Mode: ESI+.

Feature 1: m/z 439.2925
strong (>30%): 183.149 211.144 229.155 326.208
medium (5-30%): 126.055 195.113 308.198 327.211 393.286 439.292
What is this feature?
C22H39N4O5+; most likely C22H38N4O5 as [M+H]+. No structure assigned. Class: Polypeptides. Eluted at 3.6 min.
Structure candidates for C22H38N4O5 [M+H]+, most likely first: 0.09 CC(C)CC(N)C(=O)N1CCCC1C(=O)N1CCCC1C(=O)NC(CC(C)C)C(=O)O; 0.07 CCC(C)C(N)C(=O)N1CCCC1C(=O)N1CCCC1C(=O)NC(CC(C)C)C(=O)O (in silico); 0.04 CCC(C)C(NC(=O)C1CCCN1C(=O)C1CCCN1C(=O)C(N)CC(C)C)C(=O)O (in silico); 0.04 CCC(C)C(N)C(=O)N1CCCC1C(=O)N1CCCC1C(=O)NC(C(=O)O)C(C)CC (in silico); 0.76 other
Peak assignments: 126.055: C6H8NO2+; 183.149: C10H19N2O+; 195.113: C10H15N2O2+; 211.144: C11H19N2O2+; 229.155: C11H21N2O3+; 308.198: C16H26N3O3+ loss of C6H13NO2; 326.208: C16H28N3O4+ loss of C6H11NO; 393.286: C21H37N4O3+ loss of CH2O2; 439.292: C22H39N4O5+ (precursor)

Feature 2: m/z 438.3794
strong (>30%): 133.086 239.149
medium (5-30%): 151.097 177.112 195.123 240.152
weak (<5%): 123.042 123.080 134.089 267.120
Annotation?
C23H52NO6+; most likely C23H48O6 as [M+NH4]+. No structure assigned. Class: Organooxygen compounds. Eluted at 8.1 min.
Structure candidates for C23H48O6 [M+NH4]+, most likely first: 0.13 2-[2-[2-[2-(2-tridecoxyethoxy)ethoxy]ethoxy]ethoxy]ethanol, CCCCCCCCCCCCCOCCOCCOCCOCCOCCO; 0.12 CCCCCCCCCCCC(C)OCCOCCOCCOCCOCCO (in silico); 0.75 other
Peak assignments: 151.097: C6H15O4+; 195.123: C8H19O5+; 239.149: C10H23O6+ loss of C13H29N

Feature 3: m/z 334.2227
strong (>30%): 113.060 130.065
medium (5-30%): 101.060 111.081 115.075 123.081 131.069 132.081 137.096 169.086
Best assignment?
The ion is C16H32NO6+. Eluted at 4.1 min.
Peak assignments: 101.060: C5H9O2+; 111.081: C7H11O+; 113.060: C6H9O2+; 115.075: C6H11O2+; 123.081: C8H11O+; 137.096: C9H13O+ loss of C7H19NO5; 169.086: C9H13O3+ loss of C7H19NO3

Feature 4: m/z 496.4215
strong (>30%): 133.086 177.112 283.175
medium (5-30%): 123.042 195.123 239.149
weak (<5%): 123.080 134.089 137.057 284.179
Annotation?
C26H58NO7+; most likely C26H54O7 as [M+NH4]+. No structure assigned. Class: Organooxygen compounds. Eluted at 8.3 min.
Structure candidates for C26H54O7 [M+NH4]+, most likely first: 0.43 3,6,9,12,15,18-Hexaoxadotriacontan-1-ol, CCCCCCCCCCCCCCOCCOCCOCCOCCOCCOCCO; 0.07 CCCCCCCCCCCCC(C)OCCOCCOCCOCCOCCOCCO (in silico); 0.50 other
Peak assignments: 195.123: C8H19O5+; 239.149: C10H23O6+; 283.175: C12H27O7+

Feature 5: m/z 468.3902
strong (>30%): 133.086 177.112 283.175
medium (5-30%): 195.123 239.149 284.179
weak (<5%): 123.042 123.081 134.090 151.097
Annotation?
C24H54NO7+; most likely C24H50O7 as [M+NH4]+. No structure assigned. Class: Organooxygen compounds. Eluted at 7.8 min.
Structure candidates for C24H50O7 [M+NH4]+, most likely first: 0.30 Hexaethylene glycol monododecyl ether, CCCCCCCCCCCCOCCOCCOCCOCCOCCOCCO; 0.07 CCCCCCCCCCC(C)OCCOCCOCCOCCOCCOCCO (in silico); 0.07 CC(C)CC(C)CC(CC(C)C)OCCOCCOCCOCCOCCOCCO; 0.56 other
Peak assignments: 195.123: C8H19O5+; 239.149: C10H23O6+; 283.175: C12H27O7+ loss of C12H27N

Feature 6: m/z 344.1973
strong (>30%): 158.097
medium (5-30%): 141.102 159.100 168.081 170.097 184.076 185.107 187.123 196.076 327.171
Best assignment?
C19H26N3O3+; most likely C19H25N3O3 as [M+H]+. No structure assigned. Eluted at 3.3 min.
Structure candidates for C19H25N3O3 [M+H]+, most likely first: 0.11 CCC(C)C(NC(=O)C1Cc2c([nH]c3ccccc23)C(C)N1)C(=O)O (in silico); 0.03 CC(C)CC(NC(=O)C1Cc2c([nH]c3ccccc23)C(C)N1)C(=O)O (in silico); 0.86 other
Peak assignments: 141.102: C7H13N2O+; 158.097: C11H12N+ loss of C8H14N2O3; 168.081: C12H10N+ loss of C7H16N2O3; 170.097: C12H12N+ loss of C7H14N2O3; 184.076: C12H10NO+ loss of C7H16N2O2; 185.107: C12H13N2+ loss of C7H13NO3; 187.123: C12H15N2+ loss of C7H11NO3; 196.076: C13H10NO+ loss of C6H16N2O2; 327.171: C19H23N2O3+ loss of NH3

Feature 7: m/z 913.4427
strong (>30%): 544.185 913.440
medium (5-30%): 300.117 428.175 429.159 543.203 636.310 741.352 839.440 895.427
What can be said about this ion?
No annotation. Eluted at 6.8 min.

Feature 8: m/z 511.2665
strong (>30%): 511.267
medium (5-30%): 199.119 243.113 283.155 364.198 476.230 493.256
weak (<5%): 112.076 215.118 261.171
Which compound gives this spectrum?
C26H35N6O5+; most likely C26H34N6O5 as [M+H]+. No structure assigned. Class: Polypeptides. Eluted at 3.2 min.
Peak assignments: 112.076: C6H10NO+; 199.119: C8H15N4O2+; 215.118: C13H15N2O+; 243.113: C14H15N2O2+; 261.171: C14H21N4O+; 283.155: C16H19N4O+; 364.198: C17H26N5O4+ loss of C9H9NO; 476.230: C26H30N5O4+ loss of H2O + NH3; 493.256: C26H33N6O4+ loss of H2O; 511.267: C26H35N6O5+ (precursor)

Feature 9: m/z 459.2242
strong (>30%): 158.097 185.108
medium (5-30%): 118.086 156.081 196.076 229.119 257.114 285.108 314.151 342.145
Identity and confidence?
C23H31N4O6+; most likely C23H30N4O6 as [M+H]+. No structure assigned. Class: Carboxylic acids and derivatives. Eluted at 3.3 min.
Peak assignments: 118.086: C5H12NO2+; 156.081: C11H10N+; 158.097: C11H12N+; 185.108: C12H13N2+; 196.076: C13H10NO+; 229.119: C10H17N2O4+; 257.114: C11H17N2O5+; 285.108: C12H17N2O6+ loss of C11H14N2; 314.151: C17H20N3O3+ loss of C6H11NO3; 342.145: C18H20N3O4+ loss of C5H11NO2

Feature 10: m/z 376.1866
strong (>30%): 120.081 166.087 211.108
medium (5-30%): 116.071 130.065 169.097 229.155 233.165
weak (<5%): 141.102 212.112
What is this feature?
The ion is C19H26N3O5+. Eluted at 3.6 min.
Peak assignments: 116.071: C5H10NO2+; 120.081: C8H10N+; 130.065: C9H8N+; 141.102: C7H13N2O+; 166.087: C9H12NO2+; 169.097: C8H13N2O2+; 211.108: C10H15N2O3+ loss of C9H11NO2; 229.155: C11H21N2O3+ loss of C8H5NO2; 233.165: C14H21N2O+ loss of C5H5NO4

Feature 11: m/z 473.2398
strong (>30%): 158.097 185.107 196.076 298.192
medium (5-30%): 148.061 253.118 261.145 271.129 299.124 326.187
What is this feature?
C24H33N4O6+; most likely C24H32N4O6 as [M+H]+. No structure assigned. Eluted at 3.0 min.
Peak assignments: 148.061: C5H10NO4+; 158.097: C11H12N+; 185.107: C12H13N2+; 196.076: C13H10NO+; 253.118: C12H17N2O4+; 261.145: C11H21N2O5+; 271.129: C12H19N2O5+; 298.192: C18H24N3O+ loss of C6H9NO5; 299.124: C13H19N2O6+ loss of C11H14N2; 326.187: C19H24N3O2+ loss of C5H9NO4

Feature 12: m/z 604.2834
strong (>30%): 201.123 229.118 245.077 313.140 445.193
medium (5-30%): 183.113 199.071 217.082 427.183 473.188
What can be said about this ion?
C25H42N5O12+; most likely C25H41N5O12 as [M+H]+. No structure assigned. Class: Polypeptides. Eluted at 2.9 min.
Peak assignments: 183.113: C9H15N2O2+; 199.071: C8H11N2O4+; 201.123: C9H17N2O3+; 217.082: C8H13N2O5+; 229.118: C10H17N2O4+; 245.077: C9H13N2O6+; 313.140: C14H21N2O6+; 427.183: C18H27N4O8+ loss of C7H15NO4; 445.193: C18H29N4O9+ loss of C7H13NO3; 473.188: C19H29N4O10+ loss of C6H13NO2

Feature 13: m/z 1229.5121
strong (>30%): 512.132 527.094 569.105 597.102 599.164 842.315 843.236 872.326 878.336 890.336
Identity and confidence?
Unknown. Eluted at 6.6 min.

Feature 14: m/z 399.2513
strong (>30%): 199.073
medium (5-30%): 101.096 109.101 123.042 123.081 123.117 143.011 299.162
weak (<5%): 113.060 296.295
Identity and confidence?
Level 3: C18H39O7P | [M+H]+ | Tri(butoxyethyl)phosphate or isomer | CCCCOCCOP(=O)(OCCOCCCC)OCCOCCCC. Compound class: Organic acids and derivatives > Organic phosphoric acids and derivatives. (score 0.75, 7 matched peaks). Eluted at 7.5 min.
Peak assignments: 143.011: C2H8O5P+; 199.073: C6H16O5P+; 299.162: C12H28O6P+ loss of C6H12O

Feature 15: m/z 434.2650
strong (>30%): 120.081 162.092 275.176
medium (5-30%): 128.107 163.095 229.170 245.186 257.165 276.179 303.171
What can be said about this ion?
C23H36N3O5+; most likely C23H35N3O5 as [M+H]+. No structure assigned. Eluted at 4.9 min.
Peak assignments: 120.081: C8H10N+; 128.107: C7H14NO+; 162.092: C10H12NO+; 229.170: C15H21N2+; 245.186: C12H25N2O3+ loss of C11H11NO2; 257.165: C16H21N2O+ loss of C7H15NO4; 275.176: C16H23N2O2+ loss of C7H13NO3; 303.171: C17H23N2O3+ loss of C6H13NO2

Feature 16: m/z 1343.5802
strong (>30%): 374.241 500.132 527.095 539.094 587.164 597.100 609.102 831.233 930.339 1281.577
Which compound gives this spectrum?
Unassigned. Eluted at 6.3 min.

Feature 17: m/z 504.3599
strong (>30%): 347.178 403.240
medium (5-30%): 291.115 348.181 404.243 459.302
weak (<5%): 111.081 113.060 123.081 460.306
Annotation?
No confident match or formula. Eluted at 8.8 min.

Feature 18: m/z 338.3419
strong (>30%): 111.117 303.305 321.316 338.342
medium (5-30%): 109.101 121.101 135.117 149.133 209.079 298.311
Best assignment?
Tentative: FA 22:1 amide (C22H43NO, [M+H]+). Eluted at 8.5 min.
Peak assignments: 109.101: C8H13+; 111.117: C8H15+; 121.101: C9H13+; 135.117: C10H15+; 149.133: C11H17+ loss of C11H27NO; 303.305: C22H39+ loss of H2O + NH3; 321.316: C22H41O+ loss of NH3; 338.342: C22H44NO+ (precursor)

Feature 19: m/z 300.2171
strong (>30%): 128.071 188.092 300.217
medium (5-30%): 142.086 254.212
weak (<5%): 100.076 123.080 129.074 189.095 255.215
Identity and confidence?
C16H30NO4+; most likely C16H29NO4 as [M+H]+. No structure assigned. Class: Carboxylic acids and derivatives. Eluted at 4.7 min.
Structure candidates for C16H29NO4 [M+H]+, most likely first: 0.22 4-(2-ethylhexoxy)-4-oxo-2-pyrrolidin-1-ylbutanoic acid, CCCCC(CC)COC(=O)CC(C(=O)O)N1CCCC1; 0.08 CCCCC(CC)COC(=O)CCN1CCCC1C(=O)O (in silico); 0.70 other
Peak assignments: 100.076: C5H10NO+; 128.071: C6H10NO2+ loss of C10H20O2; 142.086: C7H12NO2+ loss of C9H18O2; 188.092: C8H14NO4+ loss of C8H16; 254.212: C15H28NO2+ loss of CH2O2; 300.217: C16H30NO4+ (precursor)

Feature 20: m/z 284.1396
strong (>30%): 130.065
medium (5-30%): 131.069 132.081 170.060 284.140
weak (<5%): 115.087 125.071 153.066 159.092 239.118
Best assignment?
[M+H]+, C16H17N3O2, O=C1NC(Cc2c[nH]c3ccccc23)C(=O)N2CCCC12, cyclo(L-Trp-L-Pro) [level 2]. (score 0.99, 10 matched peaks). Eluted at 3.0 min.
Peak assignments: 115.087: C5H11N2O+ loss of C11H7NO; 125.071: C6H9N2O+ loss of C10H9NO; 130.065: C9H8N+ indolylmethyl (quinolinium); 132.081: C9H10N+ from *Cc1c[nH]c2ccccc12; 153.066: C7H9N2O2+ from *C1NC(=O)C2CCCN2C1=O; 159.092: C10H11N2+ tryptophan immonium; 170.060: C11H8NO+ loss of C5H10N2O; 239.118: C15H15N2O+ loss of CH3NO; 284.140: C16H18N3O2+ (precursor)

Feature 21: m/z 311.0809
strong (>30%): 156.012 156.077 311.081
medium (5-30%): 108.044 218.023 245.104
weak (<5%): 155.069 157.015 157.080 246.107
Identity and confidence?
[M+H]+, C12H14N4O4S, n1c(OC)cc(NS(=O)(=O)c2ccc(N)cc2)nc1OC, Sulfadimethoxine [level 2]. Compound class: Benzene and substituted derivatives. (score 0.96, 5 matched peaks). Eluted at 3.9 min.
Peak assignments: 108.044: C6H6NO+; 156.012: C6H6NO2S+ from *S(=O)(=O)c1ccc(N)cc1; 156.077: C6H10N3O2+ from *Nc1cc(OC)nc(OC)n1; 218.023: C6H8N3O4S+ from *S(=O)(=O)Nc1cc(OC)nc(OC)n1; 245.104: C12H13N4O2+ loss of H2O2S; 311.081: C12H15N4O4S+ (precursor)

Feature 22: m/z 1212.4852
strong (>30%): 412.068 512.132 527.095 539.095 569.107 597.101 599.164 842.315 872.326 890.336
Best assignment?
Unassigned. Eluted at 6.5 min.

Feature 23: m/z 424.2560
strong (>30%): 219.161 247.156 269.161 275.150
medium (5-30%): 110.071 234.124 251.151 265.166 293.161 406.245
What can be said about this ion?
C20H34N5O5+; most likely C20H33N5O5 as [M+H]+. No structure assigned. Class: Polypeptides. Eluted at 3.0 min.
Peak assignments: 110.071: C5H8N3+; 219.161: C12H19N4+; 234.124: C12H16N3O2+ loss of C8H18N2O3; 247.156: C13H19N4O+ loss of C7H15NO4; 251.151: C12H19N4O2+ loss of C8H15NO3; 265.166: C13H21N4O2+ loss of C7H13NO3; 269.161: C12H21N4O3+ loss of C8H13NO2; 275.150: C14H19N4O2+ loss of C6H15NO3; 293.161: C14H21N4O3+ loss of C6H13NO2; 406.245: C20H32N5O4+ loss of H2O

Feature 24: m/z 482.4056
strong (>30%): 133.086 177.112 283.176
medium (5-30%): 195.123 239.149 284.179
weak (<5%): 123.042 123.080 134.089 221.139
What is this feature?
C25H56NO7+; most likely C25H52O7 as [M+NH4]+. No structure assigned. Class: Organooxygen compounds. Eluted at 8.0 min.
Structure candidates for C25H52O7 [M+NH4]+, most likely first: 0.24 CCCCCCCCCCCCCOCCOCCOCCOCCOCCOCCO; 0.08 CCCCCCCCCCCC(C)OCCOCCOCCOCCOCCOCCO (in silico); 0.68 other
Peak assignments: 195.123: C8H19O5+; 239.149: C10H23O6+; 283.176: C12H27O7+ loss of C13H29N

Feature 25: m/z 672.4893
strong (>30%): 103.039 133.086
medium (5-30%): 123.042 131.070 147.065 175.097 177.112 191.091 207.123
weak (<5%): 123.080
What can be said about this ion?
C33H70NO12+; most likely C33H66O12 as [M+NH4]+. No structure assigned. Class: Carboxylic acids and derivatives. Eluted at 8.0 min.
Structure candidates for C33H66O12 [M+NH4]+, most likely first: 0.34 CCCCCCCCCCCCCOCCOCCOCCOCCOCCOCCOCCOCCOCCOCC(=O)O; 0.04 CCCCCCCCCCCCCOC(=O)COCCOCCOCCOCCOCCOCCOCCOCCOCCO (in silico); 0.62 other
Peak assignments: 103.039: C4H7O3+; 123.080: C8H11O+; 131.070: C6H11O3+; 133.086: C6H13O3+; 147.065: C6H11O4+; 175.097: C8H15O4+; 177.112: C8H17O4+; 191.091: C8H15O5+; 207.123: C9H19O5+

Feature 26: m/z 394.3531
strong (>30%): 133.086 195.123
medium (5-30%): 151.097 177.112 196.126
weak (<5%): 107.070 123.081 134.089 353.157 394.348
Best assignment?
C21H48NO5+; most likely C21H44O5 as [M+NH4]+. No structure assigned. Class: Organooxygen compounds. Eluted at 8.1 min.
Structure candidates for C21H44O5 [M+NH4]+, most likely first: 0.43 2-[2-[2-(2-tridecoxyethoxy)ethoxy]ethoxy]ethanol, CCCCCCCCCCCCCOCCOCCOCCOCCO; 0.03 2-[2-[2-(2-tridecan-7-yloxyethoxy)ethoxy]ethoxy]ethanol, CCCCCCC(CCCCCC)OCCOCCOCCOCCO; 0.03 CCCCCCCCCCCC(C)OCCOCCOCCOCCO (in silico); 0.51 other
Peak assignments: 107.070: C4H11O3+; 151.097: C6H15O4+; 195.123: C8H19O5+ loss of C13H29N; 394.348: C21H48NO5+ (precursor)

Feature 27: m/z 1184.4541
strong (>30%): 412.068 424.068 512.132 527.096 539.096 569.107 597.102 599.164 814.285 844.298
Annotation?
No annotation. Eluted at 5.8 min.

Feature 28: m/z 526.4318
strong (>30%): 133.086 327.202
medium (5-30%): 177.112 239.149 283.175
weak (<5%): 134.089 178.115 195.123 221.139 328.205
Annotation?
C27H60NO8+; most likely C27H56O8 as [M+NH4]+. No structure assigned. Class: Organooxygen compounds. Eluted at 8.0 min.
Structure candidates for C27H56O8 [M+NH4]+, most likely first: 0.17 CCCCCCCCCCCCCOCCOCCOCCOCCOCCOCCOCCO; 0.09 CCCCCCCCCCCC(C)OCCOCCOCCOCCOCCOCCOCCO (in silico); 0.74 other
Peak assignments: 239.149: C10H23O6+; 283.175: C12H27O7+; 327.202: C14H31O8+ loss of C13H29N

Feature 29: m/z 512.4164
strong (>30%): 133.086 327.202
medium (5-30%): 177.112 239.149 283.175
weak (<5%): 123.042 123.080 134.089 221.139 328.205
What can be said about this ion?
C26H58NO8+; most likely C26H54O8 as [M+NH4]+. No structure assigned. Class: Organooxygen compounds. Eluted at 7.8 min.
Structure candidates for C26H54O8 [M+NH4]+, most likely first: 0.38 Dodecylheptaglycol, CCCCCCCCCCCCOCCOCCOCCOCCOCCOCCOCCO; 0.04 CCCCCCCCCCC(C)OCCOCCOCCOCCOCCOCCOCCO (in silico); 0.04 CCCCCCCC(CCCC)OCCOCCOCCOCCOCCOCCOCCO; 0.54 other
Peak assignments: 133.086: C6H13O3+; 177.112: C8H17O4+; 239.149: C10H23O6+; 283.175: C12H27O7+; 327.202: C14H31O8+ loss of C12H27N

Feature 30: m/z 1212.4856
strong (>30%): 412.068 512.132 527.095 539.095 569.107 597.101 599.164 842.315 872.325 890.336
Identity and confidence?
Unknown. Eluted at 6.6 min.

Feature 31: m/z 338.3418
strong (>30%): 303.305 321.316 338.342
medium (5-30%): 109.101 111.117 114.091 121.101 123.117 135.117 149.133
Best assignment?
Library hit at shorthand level: FA 22:1 amide | C22H43NO | [M+H]+. Class: fatty acid amide. Eluted at 8.9 min.
Peak assignments: 109.101: C8H13+; 111.117: C8H15+; 114.091: C6H12NO+; 121.101: C9H13+; 123.117: C9H15+; 135.117: C10H15+; 149.133: C11H17+ loss of C11H27NO; 303.305: C22H39+ loss of H2O + NH3; 321.316: C22H41O+ loss of NH3; 338.342: C22H44NO+ (precursor)

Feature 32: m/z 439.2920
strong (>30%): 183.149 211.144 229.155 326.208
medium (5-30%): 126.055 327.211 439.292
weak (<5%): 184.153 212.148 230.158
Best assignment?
C22H39N4O5+; most likely C22H38N4O5 as [M+H]+. No structure assigned. Class: Polypeptides. Eluted at 2.9 min.
Structure candidates for C22H38N4O5 [M+H]+, most likely first: 0.09 CC(C)CC(N)C(=O)N1CCCC1C(=O)N1CCCC1C(=O)NC(CC(C)C)C(=O)O; 0.07 CCC(C)C(N)C(=O)N1CCCC1C(=O)N1CCCC1C(=O)NC(CC(C)C)C(=O)O (in silico); 0.04 CCC(C)C(NC(=O)C1CCCN1C(=O)C1CCCN1C(=O)C(N)CC(C)C)C(=O)O (in silico); 0.04 CCC(C)C(N)C(=O)N1CCCC1C(=O)N1CCCC1C(=O)NC(C(=O)O)C(C)CC (in silico); 0.76 other
Peak assignments: 126.055: C6H8NO2+; 183.149: C10H19N2O+; 211.144: C11H19N2O2+; 229.155: C11H21N2O3+; 326.208: C16H28N3O4+ loss of C6H11NO; 439.292: C22H39N4O5+ (precursor)

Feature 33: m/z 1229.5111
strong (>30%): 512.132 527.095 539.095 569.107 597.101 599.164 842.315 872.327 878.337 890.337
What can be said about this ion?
No annotation. Eluted at 6.6 min.

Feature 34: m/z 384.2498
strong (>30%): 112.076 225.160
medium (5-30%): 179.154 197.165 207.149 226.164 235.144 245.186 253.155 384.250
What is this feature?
C19H34N3O5+; most likely C19H33N3O5 as [M+H]+. No structure assigned. Class: Carboxylic acids and derivatives. Eluted at 3.2 min.
Peak assignments: 112.076: C6H10NO+; 179.154: C11H19N2+; 197.165: C11H21N2O+ loss of C8H13NO4; 207.149: C12H19N2O+ loss of C7H15NO4; 225.160: C12H21N2O2+ loss of C7H13NO3; 235.144: C13H19N2O2+ loss of C6H15NO3; 245.186: C12H25N2O3+ loss of C7H9NO2; 253.155: C13H21N2O3+ loss of C6H13NO2; 384.250: C19H34N3O5+ (precursor)

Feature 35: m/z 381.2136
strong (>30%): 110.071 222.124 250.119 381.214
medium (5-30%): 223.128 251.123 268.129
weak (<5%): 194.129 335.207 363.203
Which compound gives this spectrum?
C18H29N4O5+; most likely C18H28N4O5 as [M+H]+. No structure assigned. Class: Carboxylic acids and derivatives. Eluted at 3.9 min.
Peak assignments: 110.071: C5H8N3+; 222.124: C11H16N3O2+ loss of C7H13NO3; 250.119: C12H16N3O3+ loss of C6H13NO2; 268.129: C12H18N3O4+ loss of C6H11NO; 335.207: C17H27N4O3+ loss of CH2O2; 381.214: C18H29N4O5+ (precursor)

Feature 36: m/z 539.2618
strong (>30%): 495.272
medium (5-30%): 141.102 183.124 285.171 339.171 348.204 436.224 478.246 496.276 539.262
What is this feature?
C27H35N6O6+; most likely C27H34N6O6 as [M+H]+. No structure assigned. Class: Carboxylic acids and derivatives. Eluted at 3.7 min.
Peak assignments: 141.102: C7H13N2O+; 183.124: C8H15N4O+; 285.171: C16H21N4O+; 339.171: C20H23N2O3+; 348.204: C17H26N5O3+ loss of C10H9NO3; 436.224: C25H30N3O4+ loss of C2H5N3O2; 478.246: C26H32N5O4+ loss of CH3NO2; 495.272: C26H35N6O4+ loss of CO2; 539.262: C27H35N6O6+ (precursor)

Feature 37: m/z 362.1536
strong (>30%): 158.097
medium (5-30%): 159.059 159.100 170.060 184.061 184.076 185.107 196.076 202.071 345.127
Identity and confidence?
C18H24N3O3S+; most likely C18H23N3O3S as [M+H]+. No structure assigned. Eluted at 3.0 min.
Structure candidates for C18H23N3O3S [M+H]+, most likely first: 0.18 CSCCC(NC(=O)C1Cc2c([nH]c3ccccc23)C(C)N1)C(=O)O (in silico); 0.82 other
Peak assignments: 158.097: C11H12N+; 159.059: C6H11N2OS+; 185.107: C12H13N2+ loss of C6H11NO3S; 345.127: C18H21N2O3S+ loss of NH3

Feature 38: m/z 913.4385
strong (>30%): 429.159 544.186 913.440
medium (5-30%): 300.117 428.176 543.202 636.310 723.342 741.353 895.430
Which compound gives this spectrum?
No annotation. Eluted at 6.9 min.

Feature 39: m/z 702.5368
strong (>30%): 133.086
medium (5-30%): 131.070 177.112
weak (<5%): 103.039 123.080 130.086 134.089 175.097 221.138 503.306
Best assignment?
C35H76NO12+; most likely C35H72O12 as [M+NH4]+. No structure assigned. Eluted at 8.0 min.
Structure candidates for C35H72O12 [M+NH4]+, most likely first: 0.26 CCCCCCCCCCCCCOCCOCCOCCOCCOCCOCCOCCOCCOCCOCCOCCO; 0.11 CC(C)CCCCCCCCCCOCCOCCOCCOCCOCCOCCOCCOCCOCCOCCOCCO; 0.63 other
Peak assignments: 131.070: C6H11O3+; 133.086: C6H13O3+; 177.112: C8H17O4+

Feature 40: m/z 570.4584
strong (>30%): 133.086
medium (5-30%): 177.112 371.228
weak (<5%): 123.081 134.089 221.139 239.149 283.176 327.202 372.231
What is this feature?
C29H64NO9+; most likely C29H60O9 as [M+NH4]+. No structure assigned. Class: Organooxygen compounds. Eluted at 8.0 min.
Structure candidates for C29H60O9 [M+NH4]+, most likely first: 0.27 CCCCCCCCCCCC(C)OCCOCCOCCOCCOCCOCCOCCOCCO; 0.18 CCCCCCCCCCCCCOCCOCCOCCOCCOCCOCCOCCOCCO; 0.55 other
Peak assignments: 133.086: C6H13O3+; 177.112: C8H17O4+; 221.139: C10H21O5+; 283.176: C12H27O7+; 371.228: C16H35O9+ loss of C13H29N

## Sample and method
Source: Bacillus sp. OK061
Instrument: Q Exactive
Study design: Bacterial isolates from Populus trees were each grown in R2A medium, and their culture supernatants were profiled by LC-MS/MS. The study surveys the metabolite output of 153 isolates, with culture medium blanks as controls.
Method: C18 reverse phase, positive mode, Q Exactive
Strain: Bacillus sp. OK061
Extract: methanol-water (1:1)
Material: culture supernatant
Medium: R2A
Title: Populus trees 153 microbial isolates
Repository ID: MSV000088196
